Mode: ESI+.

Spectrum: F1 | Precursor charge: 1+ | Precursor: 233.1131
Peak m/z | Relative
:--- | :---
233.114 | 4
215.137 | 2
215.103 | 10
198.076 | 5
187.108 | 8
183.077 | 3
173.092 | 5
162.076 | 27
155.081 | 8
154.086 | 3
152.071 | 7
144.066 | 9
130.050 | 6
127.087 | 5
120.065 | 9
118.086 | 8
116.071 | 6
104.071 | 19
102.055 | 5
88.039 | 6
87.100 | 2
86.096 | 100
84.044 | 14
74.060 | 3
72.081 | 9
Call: Ion C9H17N2O5+, likely [M+H]+ of C9H16N2O5; structure open. Estimated probability 0.96. It comes off at 0.4 min.

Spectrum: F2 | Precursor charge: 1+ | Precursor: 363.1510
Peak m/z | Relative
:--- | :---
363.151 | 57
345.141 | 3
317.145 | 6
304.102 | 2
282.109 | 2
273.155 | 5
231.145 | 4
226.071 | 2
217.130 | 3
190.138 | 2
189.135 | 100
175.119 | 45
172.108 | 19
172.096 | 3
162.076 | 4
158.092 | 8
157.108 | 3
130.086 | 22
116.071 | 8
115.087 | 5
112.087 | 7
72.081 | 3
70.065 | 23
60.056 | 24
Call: Ion C13H23N4O8+, likely [M+H]+ of C13H22N4O8; structure open. Class: Carboxylic acids and derivatives. Estimated probability 0.93. It comes off at 0.4 min.

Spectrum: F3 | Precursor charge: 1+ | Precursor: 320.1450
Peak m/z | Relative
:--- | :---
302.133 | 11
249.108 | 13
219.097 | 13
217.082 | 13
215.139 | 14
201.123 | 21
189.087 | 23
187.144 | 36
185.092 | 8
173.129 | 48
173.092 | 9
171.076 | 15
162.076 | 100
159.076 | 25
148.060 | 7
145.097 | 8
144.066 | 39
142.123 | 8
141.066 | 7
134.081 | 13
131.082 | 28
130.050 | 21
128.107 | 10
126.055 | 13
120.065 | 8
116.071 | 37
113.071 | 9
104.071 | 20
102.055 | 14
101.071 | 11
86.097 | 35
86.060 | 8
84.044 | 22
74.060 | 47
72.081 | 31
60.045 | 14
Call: Ion C12H22N3O7+, likely [M+H]+ of C12H21N3O7; structure open. Estimated probability 0.99. It comes off at 0.4 min.

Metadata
Source given for the study: environmental samples
MS platform: Q Exactive
Preparation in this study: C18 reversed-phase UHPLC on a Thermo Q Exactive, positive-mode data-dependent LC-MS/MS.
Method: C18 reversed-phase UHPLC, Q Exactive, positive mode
Title: EMP 500 Metabolomics
Keywords: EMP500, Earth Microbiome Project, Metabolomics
